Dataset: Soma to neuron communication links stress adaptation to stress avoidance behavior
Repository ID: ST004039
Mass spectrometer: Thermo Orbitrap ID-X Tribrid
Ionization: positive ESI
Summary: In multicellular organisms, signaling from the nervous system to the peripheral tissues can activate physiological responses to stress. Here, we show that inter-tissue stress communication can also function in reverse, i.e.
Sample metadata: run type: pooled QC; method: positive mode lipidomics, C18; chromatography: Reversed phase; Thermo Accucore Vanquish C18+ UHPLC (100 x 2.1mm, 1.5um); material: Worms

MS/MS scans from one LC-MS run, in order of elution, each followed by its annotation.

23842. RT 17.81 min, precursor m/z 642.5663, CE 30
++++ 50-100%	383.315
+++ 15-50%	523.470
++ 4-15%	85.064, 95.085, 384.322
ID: Best ion formula, uncertain: C38H76NO6+.
Assigned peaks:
523.470 C33H63O4+
383.315 C23H43O4+
95.085 C7H11+
85.064 C5H9O+

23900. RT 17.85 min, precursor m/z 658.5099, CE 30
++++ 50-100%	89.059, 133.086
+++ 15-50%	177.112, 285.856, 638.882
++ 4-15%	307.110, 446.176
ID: Ion C33H72NO11+, likely [M+NH4]+ of C33H68O11; structure open. Class: Organooxygen compounds. (p = 0.92).
Assigned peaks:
177.112 C8H17O4+
133.086 C6H13O3+
89.059 C4H9O2+
Candidates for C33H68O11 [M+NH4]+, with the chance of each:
C13-Alcohol-10-ethoxylate, CCCCCCCCCCCCCOCCOCCOCCOCCOCCOCCOCCOCCOCCOCCO 30%
CC(C)CCCCCCCCCCOCCOCCOCCOCCOCCOCCOCCOCCOCCOCCO 4%
none of these 66%

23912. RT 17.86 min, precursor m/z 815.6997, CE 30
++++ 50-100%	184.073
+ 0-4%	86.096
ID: Level 3: SM 42:1;O2 | C47H95N2O6P | [M+H]+.
Assigned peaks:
184.073 C5H15NO4P+

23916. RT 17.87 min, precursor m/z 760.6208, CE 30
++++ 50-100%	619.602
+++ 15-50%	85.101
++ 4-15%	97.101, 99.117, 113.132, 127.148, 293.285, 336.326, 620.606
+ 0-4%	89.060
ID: Ion formula C43H87NO7P+; adduct and structure open. Class: Glycerophospholipids. (p = 0.97).
Assigned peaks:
619.602 C41H79O3+
336.326 C22H42NO+
127.148 C9H19+
113.132 C8H17+
99.117 C7H15+
97.101 C7H13+
85.101 C6H13+

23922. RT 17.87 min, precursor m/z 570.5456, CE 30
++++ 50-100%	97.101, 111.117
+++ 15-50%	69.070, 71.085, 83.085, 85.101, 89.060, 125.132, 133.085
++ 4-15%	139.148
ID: Ion formula C35H72NO4+; adduct and structure open. (p = 0.95).
Assigned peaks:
139.148 C10H19+
125.132 C9H17+
111.117 C8H15+
97.101 C7H13+
85.101 C6H13+
83.085 C6H11+
71.085 C5H11+
69.070 C5H9+

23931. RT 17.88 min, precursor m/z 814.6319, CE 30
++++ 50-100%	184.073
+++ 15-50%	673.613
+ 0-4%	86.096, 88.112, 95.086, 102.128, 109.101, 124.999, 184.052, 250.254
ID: Ion formula C46H89NO8P+; adduct and structure open. Class: Glycerophospholipids. (p = 0.97).
Assigned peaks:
673.613 C44H81O4+
184.073 C5H15NO4P+

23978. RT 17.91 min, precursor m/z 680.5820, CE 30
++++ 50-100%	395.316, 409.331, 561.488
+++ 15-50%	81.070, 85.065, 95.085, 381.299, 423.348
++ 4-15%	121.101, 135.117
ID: Ion C41H78NO6+, likely [M+NH4]+ of C41H74O6; structure open. Class: Glycerolipids. (p = 0.97).
Assigned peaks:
561.488 C36H65O4+
409.331 C25H45O4+
395.316 C24H43O4+
381.299 C23H41O4+
135.117 C10H15+
121.101 C9H13+
95.085 C7H11+
85.065 C5H9O+
81.070 C6H9+

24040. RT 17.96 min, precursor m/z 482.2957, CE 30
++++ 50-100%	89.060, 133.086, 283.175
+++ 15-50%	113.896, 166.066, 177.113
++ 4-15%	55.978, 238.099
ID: Ion formula C22H44NO10+; adduct and structure open. (p = 0.97).
Assigned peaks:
283.175 C12H27O7+
238.099 C16H14O2+•
177.113 C8H17O4+
133.086 C6H13O3+
89.060 C4H9O2+

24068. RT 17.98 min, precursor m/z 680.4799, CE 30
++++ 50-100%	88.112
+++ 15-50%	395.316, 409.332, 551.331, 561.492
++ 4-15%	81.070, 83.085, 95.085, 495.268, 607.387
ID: Ion formula C42H67NO4P+; adduct and structure open. Another ion of the same compound would help confirm this. (p = 0.92).
Assigned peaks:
95.085 C7H11+
83.085 C6H11+
81.070 C6H9+

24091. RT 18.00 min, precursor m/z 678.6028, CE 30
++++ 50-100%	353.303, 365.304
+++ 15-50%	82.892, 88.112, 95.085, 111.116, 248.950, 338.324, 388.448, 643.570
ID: Ion formula C42H80NO5+; adduct and structure open. Class: Glycerolipids. (p = 1.00).
Assigned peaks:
365.304 C23H41O3+
353.303 C22H41O3+
111.116 C8H15+
95.085 C7H11+

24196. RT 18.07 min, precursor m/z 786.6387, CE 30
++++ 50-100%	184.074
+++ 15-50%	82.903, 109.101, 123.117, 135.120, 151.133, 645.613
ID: The ion is best explained as C45H89NO7P+.
Assigned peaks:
184.074 C5H15NO4P+
123.117 C9H15+
109.101 C8H13+

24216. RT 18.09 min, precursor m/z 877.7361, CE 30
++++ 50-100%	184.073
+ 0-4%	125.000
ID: Ion formula C49H102N2O8P+; adduct and structure open. (p = 0.97).
Assigned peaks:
184.073 C5H15NO4P+

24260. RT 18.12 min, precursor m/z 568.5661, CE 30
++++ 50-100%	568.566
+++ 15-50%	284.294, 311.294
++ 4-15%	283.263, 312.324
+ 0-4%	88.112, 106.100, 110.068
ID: Ion formula C36H74NO3+; adduct and structure open. Class: Fatty Acyls. (p = 0.99).
Assigned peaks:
568.566 C36H74NO3+ precursor
311.294 C20H39O2+
284.294 C18H38NO+
283.263 C18H35O2+

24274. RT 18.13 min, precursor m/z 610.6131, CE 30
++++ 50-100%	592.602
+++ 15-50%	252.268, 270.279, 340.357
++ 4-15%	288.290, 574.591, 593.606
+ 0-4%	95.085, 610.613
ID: Ion C39H80NO3+, likely [M+H]+ of C39H79NO3; structure open. Class: Sphingolipids. (p = 0.99).
Assigned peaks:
610.613 C39H80NO3+ precursor
592.602 C39H78NO2+
574.591 C39H76NO+
340.357 C22H46NO+
288.290 C17H38NO2+
270.279 C17H36NO+
252.268 C17H34N+

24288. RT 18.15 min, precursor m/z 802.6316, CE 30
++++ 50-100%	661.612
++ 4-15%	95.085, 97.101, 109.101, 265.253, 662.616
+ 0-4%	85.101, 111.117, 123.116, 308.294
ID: [M+H]+ of PE 40:1, C45H88NO8P (rule-based lipid annotation).
Assigned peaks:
661.612 C43H81O4+
265.253 C18H33O+
109.101 C8H13+
97.101 C7H13+
95.085 C7H11+

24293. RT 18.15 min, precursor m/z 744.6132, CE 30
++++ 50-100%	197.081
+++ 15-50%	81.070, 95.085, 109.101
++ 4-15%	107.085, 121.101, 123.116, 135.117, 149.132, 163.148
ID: Ion C46H82NO6+, likely [M+NH4]+ of C46H78O6; structure open. (p = 0.89).
Assigned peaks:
197.081 C10H13O4+
163.148 C12H19+
149.132 C11H17+
135.117 C10H15+
123.116 C9H15+
121.101 C9H13+
109.101 C8H13+
107.085 C8H11+
95.085 C7H11+
81.070 C6H9+

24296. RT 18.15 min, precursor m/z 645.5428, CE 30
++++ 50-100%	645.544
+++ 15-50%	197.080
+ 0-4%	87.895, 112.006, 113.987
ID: Best ion formula, uncertain: C39H74NaO5+.
Assigned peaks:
645.544 C39H74NaO5+ precursor
197.080 C10H13O4+

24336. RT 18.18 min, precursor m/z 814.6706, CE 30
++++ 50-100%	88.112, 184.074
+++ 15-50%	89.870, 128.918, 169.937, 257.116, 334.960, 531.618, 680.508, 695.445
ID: Precursor ion composition C47H93NO7P+; no structure assigned.
Assigned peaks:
88.112 C5H14N+

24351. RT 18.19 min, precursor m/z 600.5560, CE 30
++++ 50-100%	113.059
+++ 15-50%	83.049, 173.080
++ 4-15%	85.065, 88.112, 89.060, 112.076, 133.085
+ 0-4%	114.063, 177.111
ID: Best ion formula, uncertain: C36H74NO5+. (p = 0.80).
Assigned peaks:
173.080 C8H13O4+
113.059 C6H9O2+
85.065 C5H9O+
83.049 C5H7O+

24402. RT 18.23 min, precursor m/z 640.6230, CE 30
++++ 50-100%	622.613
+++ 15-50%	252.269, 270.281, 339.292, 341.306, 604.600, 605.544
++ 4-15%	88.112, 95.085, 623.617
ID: Ion C40H82NO4+, likely [M+H]+ of C40H81NO4; structure open. Class: Sphingolipids. (p = 0.99).
Assigned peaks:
622.613 C40H80NO3+
604.600 C40H78NO2+
252.269 C17H34N+
95.085 C7H11+
88.112 C5H14N+

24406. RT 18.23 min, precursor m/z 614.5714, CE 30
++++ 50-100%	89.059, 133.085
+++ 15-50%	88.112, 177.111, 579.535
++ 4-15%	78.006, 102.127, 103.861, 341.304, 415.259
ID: Ion formula C37H76NO5+; adduct and structure open. Class: Glycerolipids. (p = 0.98).
Assigned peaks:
341.304 C21H41O3+

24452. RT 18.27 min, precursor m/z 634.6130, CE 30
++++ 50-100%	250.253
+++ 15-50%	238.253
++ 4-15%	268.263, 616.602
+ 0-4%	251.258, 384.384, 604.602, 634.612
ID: Ion formula C41H80NO3+; adduct and structure open. Class: Sphingolipids. (p = 1.00).
Assigned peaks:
634.612 C41H80NO3+ precursor
616.602 C41H78NO2+
268.263 C17H34NO+
250.253 C17H32N+
238.253 C16H32N+

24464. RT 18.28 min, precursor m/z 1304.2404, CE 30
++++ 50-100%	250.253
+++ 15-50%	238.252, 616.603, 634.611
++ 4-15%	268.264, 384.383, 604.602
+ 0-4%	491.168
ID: Ion formula C82H163N2O8+; adduct and structure open. (p = 0.95).
Assigned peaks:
384.383 C24H50NO2+
268.264 C17H34NO+
250.253 C17H32N+
238.252 C16H32N+

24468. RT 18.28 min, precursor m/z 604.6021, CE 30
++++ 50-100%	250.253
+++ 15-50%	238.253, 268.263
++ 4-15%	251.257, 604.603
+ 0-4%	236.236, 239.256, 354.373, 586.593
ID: Ion formula C40H78NO2+; adduct and structure open. (p = 1.00) Possibly an in-source product of 24402.
Assigned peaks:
604.603 C40H78NO2+ precursor
268.263 C17H34NO+
250.253 C17H32N+
238.253 C16H32N+

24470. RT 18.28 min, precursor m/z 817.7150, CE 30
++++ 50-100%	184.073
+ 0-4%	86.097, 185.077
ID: sphingomyelin; SM 42:0;O2; C47H97N2O6P; [M+H]+.
Assigned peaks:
184.073 C5H15NO4P+

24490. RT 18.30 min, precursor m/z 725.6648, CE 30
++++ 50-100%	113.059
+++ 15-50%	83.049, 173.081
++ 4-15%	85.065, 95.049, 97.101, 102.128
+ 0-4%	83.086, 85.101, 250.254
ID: Ion C45H89O6+; neutral C45H88O6, RDBE 2; structure open.
Assigned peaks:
173.081 C8H13O4+
113.059 C6H9O2+
97.101 C7H13+
95.049 C6H7O+
85.065 C5H9O+
83.049 C5H7O+

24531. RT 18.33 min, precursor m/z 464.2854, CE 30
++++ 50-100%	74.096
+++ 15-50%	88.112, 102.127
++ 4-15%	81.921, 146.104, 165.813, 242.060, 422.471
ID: Ion formula C22H42NO9+; adduct and structure open. Another ion of the same compound would help confirm this. (p = 0.92).
Assigned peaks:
102.127 C6H16N+
88.112 C5H14N+
74.096 C4H12N+

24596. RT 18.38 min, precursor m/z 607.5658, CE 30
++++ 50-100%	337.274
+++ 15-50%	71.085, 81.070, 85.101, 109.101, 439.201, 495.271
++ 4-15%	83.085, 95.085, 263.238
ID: Ion formula C39H75O4+; adduct and structure open. Class: Glycerolipids. (p = 1.00).
Assigned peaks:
337.274 C21H37O3+
109.101 C8H13+
95.085 C7H11+
85.101 C6H13+
83.085 C6H11+
81.070 C6H9+
71.085 C5H11+

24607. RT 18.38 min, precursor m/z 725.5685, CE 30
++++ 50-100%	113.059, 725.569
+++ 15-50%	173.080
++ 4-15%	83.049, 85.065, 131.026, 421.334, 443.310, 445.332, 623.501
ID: Best ion formula, uncertain: C44H78NaO6+.
Assigned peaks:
725.569 C44H78NaO6+ precursor
173.080 C8H13O4+
113.059 C6H9O2+
85.065 C5H9O+
83.049 C5H7O+

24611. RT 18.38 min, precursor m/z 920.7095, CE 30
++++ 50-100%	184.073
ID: PC 46:5, C54H98NO8P, [M+H]+; phosphatidylcholine by its class-specific fragments.
Assigned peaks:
184.073 C5H15NO4P+

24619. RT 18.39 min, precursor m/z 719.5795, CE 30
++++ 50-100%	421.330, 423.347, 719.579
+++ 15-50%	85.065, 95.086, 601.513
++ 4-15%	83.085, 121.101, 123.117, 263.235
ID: Ion C42H80NaO7+, likely [M+Na]+ of C42H80O7; structure open. Another ion of the same compound would help confirm this. (p = 0.92).
Assigned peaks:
719.579 C42H80NaO7+ precursor
421.330 C26H45O4+
123.117 C9H15+
121.101 C9H13+
95.086 C7H11+
85.065 C5H9O+
83.085 C6H11+

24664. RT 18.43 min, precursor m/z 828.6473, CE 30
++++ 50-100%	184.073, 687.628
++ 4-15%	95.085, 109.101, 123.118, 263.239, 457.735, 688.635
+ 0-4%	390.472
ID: Ion formula C47H91NO8P+; adduct and structure open. Class: Glycerophospholipids. (p = 0.99).
Assigned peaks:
688.635 C41H87NO4P+
687.628 C45H83O4+
184.073 C5H15NO4P+
109.101 C8H13+
95.085 C7H11+

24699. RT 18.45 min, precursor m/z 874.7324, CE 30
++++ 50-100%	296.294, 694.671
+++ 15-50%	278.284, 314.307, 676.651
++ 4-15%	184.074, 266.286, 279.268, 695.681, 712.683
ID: Ion C50H100NO10+, likely [M+H]+ of C50H99NO10; structure open. Class: Sphingolipids. (p = 0.98).
Assigned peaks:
694.671 C44H88NO4+
676.651 C48H84O+•
296.294 C19H38NO+
279.268 C19H35O+
278.284 C19H36N+

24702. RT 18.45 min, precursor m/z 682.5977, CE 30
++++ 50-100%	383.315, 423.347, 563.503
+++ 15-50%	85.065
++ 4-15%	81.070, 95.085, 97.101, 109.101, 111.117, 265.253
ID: Ion C41H80NO6+, likely [M+NH4]+ of C41H76O6; structure open. Class: Glycerolipids. (p = 0.99).
Assigned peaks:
563.503 C36H67O4+
423.347 C26H47O4+
383.315 C23H43O4+
265.253 C18H33O+
111.117 C8H15+
109.101 C8H13+
97.101 C7H13+
95.085 C7H11+
85.065 C5H9O+
81.070 C6H9+

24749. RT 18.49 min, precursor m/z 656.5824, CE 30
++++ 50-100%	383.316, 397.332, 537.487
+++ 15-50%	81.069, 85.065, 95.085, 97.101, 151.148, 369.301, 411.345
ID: Best ion formula, uncertain: C39H78NO6+.
Assigned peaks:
537.487 C34H65O4+
411.345 C25H47O4+
397.332 C24H45O4+
383.316 C23H43O4+
151.148 C11H19+
97.101 C7H13+
95.085 C7H11+
85.065 C5H9O+
81.069 C6H9+

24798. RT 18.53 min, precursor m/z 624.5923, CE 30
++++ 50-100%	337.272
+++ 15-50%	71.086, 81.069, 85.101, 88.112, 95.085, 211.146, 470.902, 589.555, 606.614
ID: Ion formula C39H78NO4+; adduct and structure open. Class: Glycerolipids. (p = 0.98).
Assigned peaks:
589.555 C39H73O3+
337.272 C21H37O3+
95.085 C7H11+
85.101 C6H13+
81.069 C6H9+
71.086 C5H11+

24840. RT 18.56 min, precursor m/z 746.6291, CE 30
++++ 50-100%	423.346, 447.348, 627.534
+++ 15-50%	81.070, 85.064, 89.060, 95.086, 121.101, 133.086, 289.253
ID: Best ion formula, uncertain: C46H84NO6+.
Assigned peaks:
627.534 C41H71O4+
423.346 C26H47O4+
289.253 C20H33O+
121.101 C9H13+
95.086 C7H11+
85.064 C5H9O+
81.070 C6H9+

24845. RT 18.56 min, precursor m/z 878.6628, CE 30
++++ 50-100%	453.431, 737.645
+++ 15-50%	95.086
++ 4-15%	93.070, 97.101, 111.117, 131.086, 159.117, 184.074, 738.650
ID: Ion formula C51H93NO8P+; adduct and structure open. Class: Glycerophospholipids. (p = 0.99).
Assigned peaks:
737.645 C49H85O4+
453.431 C32H55N+•
184.074 C5H15NO4P+
159.117 C12H15+
131.086 C10H11+
111.117 C8H15+
97.101 C7H13+
95.086 C7H11+
93.070 C7H9+
